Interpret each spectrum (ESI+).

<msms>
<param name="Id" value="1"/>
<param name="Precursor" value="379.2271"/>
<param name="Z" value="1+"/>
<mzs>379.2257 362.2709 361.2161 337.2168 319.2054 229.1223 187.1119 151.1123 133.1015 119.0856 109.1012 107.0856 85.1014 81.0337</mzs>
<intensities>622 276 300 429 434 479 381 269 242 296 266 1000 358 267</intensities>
<ion>"C25H31O3+ precursor" "" "C25H29O2+" "C23H29O2+" "C23H27O+" "C15H17O2+" "C13H15O+" "C10H15O+" "C10H13+" "C9H11+" "C8H13+" "C8H11+" "C6H13+" "C5H5O+"</ion>
</msms>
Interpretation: Best ion formula, uncertain: C25H31O3+. Estimated probability 0.85. RT 10.8 min.

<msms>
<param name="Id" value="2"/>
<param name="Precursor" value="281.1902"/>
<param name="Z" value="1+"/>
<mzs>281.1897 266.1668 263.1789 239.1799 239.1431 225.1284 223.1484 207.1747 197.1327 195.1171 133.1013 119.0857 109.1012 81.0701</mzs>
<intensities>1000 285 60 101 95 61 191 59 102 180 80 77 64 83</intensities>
<ion>"C20H25O+ precursor" "C19H22O+•" "C20H23+" "C18H23+" "C17H19O+" "C16H17O+" "C17H19+" "" "C15H17+" "C15H15+" "C10H13+" "C9H11+" "C8H13+" "C6H9+"</ion>
</msms>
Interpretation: Ion formula C20H25O+; adduct and structure open. Estimated probability 1.00. RT 10.7 min.

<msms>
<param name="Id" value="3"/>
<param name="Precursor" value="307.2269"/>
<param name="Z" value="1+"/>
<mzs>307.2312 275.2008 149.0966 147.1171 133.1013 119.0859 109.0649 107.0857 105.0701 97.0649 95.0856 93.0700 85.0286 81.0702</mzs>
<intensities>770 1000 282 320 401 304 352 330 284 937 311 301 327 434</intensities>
<ion>"" "C18H27O2+" "C10H13O+" "C11H15+" "C10H13+" "C9H11+" "C7H9O+" "C8H11+" "C8H9+" "C6H9O+" "C7H11+" "C7H9+" "" "C6H9+"</ion>
</msms>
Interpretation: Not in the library, but it fragments like 8-[3-oxo-2-[(E)-pent-2-enyl]cyclopenten-1-yl]octanoic acid (CCC=CCC1=C(CCCCCCCC(=O)O)CCC1=O) offset by +14.0157 = +CH2. Formula C19H30O3, [M+H]+. The link is tentative. RT 10.7 min.

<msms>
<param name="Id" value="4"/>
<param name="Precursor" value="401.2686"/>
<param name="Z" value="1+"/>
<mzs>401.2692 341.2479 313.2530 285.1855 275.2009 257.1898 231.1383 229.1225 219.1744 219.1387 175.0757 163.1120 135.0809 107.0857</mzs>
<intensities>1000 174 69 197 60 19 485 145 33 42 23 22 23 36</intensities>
<ion>"C25H37O4+ precursor" "C23H33O2+" "C22H33O+" "C19H25O2+" "C18H27O2+" "C18H25O+" "C15H19O2+" "C15H17O2+" "C15H23O+" "C14H19O2+" "C11H11O2+" "C11H15O+" "C9H11O+" "C8H11+"</ion>
</msms>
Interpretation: Ion formula C25H37O4+; adduct and structure open. Estimated probability 1.00. RT 10.8 min.

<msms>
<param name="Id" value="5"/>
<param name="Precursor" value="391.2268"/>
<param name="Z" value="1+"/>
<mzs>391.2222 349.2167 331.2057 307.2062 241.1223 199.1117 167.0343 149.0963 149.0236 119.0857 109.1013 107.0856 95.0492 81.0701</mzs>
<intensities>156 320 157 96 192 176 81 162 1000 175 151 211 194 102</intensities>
<ion>"" "C24H29O2+" "C24H27O+" "C22H27O+" "C16H17O2+" "C14H15O+" "" "C10H13O+" "C8H5O3+" "C9H11+" "C8H13+" "C8H11+" "C6H7O+" "C6H9+"</ion>
</msms>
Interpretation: Best ion formula, uncertain: C26H31O3+. Estimated probability 0.84. RT 10.8 min.

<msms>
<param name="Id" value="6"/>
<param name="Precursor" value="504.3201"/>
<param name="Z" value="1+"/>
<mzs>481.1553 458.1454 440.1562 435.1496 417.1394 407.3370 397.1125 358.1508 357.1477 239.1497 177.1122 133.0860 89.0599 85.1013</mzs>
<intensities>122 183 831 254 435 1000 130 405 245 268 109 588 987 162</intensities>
<ion>"" "" "" "" "" "C22H47O6+" "" "" "" "C10H23O6+" "C8H17O4+" "C6H13O3+" "C4H9O2+" "C6H13+"</ion>
</msms>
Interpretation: C22H50NO9S+; most likely C22H46O9S as [M+NH4]+. No structure assigned. Estimated probability 0.98. RT 13.0 min.
Possible structures for C22H46O9S [M+NH4]+ (probability): 0.27 C12-alkyl-5-ethoxy-sulfate, CCCCCCCCCCCCOCCOCCOCCOCCOCCOS(=O)(=O)O; 0.73 none of these

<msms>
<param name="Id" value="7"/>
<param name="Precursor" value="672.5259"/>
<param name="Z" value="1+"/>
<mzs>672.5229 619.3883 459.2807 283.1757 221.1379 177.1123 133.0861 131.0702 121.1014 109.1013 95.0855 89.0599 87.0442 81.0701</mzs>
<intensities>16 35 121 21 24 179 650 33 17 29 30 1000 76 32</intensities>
<ion>"C34H74NO11+ precursor" "" "C20H43O11+" "" "" "C8H17O4+" "C6H13O3+" "" "" "" "" "C4H9O2+" "C4H7O2+" ""</ion>
</msms>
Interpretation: C34H74NO11+; most likely C34H70O11 as [M+NH4]+. No structure assigned. Estimated probability 0.92. RT 11.1 min.
Possible structures for C34H70O11 [M+NH4]+ (probability): 0.28 CCCCCCCCCCCCCCOCCOCCOCCOCCOCCOCCOCCOCCOCCOCCO; 0.05 CCCCCCCCCCCCC(C)OCCOCCOCCOCCOCCOCCOCCOCCOCCOCCO (in silico); 0.67 none of these

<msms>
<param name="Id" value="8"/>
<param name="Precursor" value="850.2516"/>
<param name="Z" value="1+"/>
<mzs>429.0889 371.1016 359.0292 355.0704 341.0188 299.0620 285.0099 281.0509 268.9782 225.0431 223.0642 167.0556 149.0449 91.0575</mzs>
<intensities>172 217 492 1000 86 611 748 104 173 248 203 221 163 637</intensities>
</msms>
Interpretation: No confident match or formula. RT 11.4 min.

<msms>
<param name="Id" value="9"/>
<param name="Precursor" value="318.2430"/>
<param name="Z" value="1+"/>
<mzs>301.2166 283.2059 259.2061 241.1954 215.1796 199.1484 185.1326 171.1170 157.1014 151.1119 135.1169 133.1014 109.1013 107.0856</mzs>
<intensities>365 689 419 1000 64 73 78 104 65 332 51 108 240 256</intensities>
<ion>"C20H29O2+" "C20H27O+" "C18H27O+" "C18H25+" "C16H23+" "C15H19+" "C14H17+" "C13H15+" "C12H13+" "C10H15O+" "C10H15+" "C10H13+" "C8H13+" "C8H11+"</ion>
</msms>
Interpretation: Ion formula C20H32NO2+; adduct and structure open. Estimated probability 0.98. RT 10.5 min.

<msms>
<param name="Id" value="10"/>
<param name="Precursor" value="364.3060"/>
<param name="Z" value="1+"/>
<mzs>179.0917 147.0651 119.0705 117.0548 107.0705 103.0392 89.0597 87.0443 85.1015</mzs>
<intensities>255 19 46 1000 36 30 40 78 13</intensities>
<ion>"C7H15O5+" "" "C5H11O3+" "C5H9O3+" "" "" "" "C4H7O2+" ""</ion>
</msms>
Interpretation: Ion formula C19H42NO5+; adduct and structure open. Estimated probability 1.00. RT 11.0 min.

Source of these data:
Source given for the study: Ocean Environmental Samples
Mass spectrometer: Q Exactive
Study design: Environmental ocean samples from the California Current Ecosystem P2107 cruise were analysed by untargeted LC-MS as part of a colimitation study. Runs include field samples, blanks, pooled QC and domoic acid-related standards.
Method: Q Exactive
Project: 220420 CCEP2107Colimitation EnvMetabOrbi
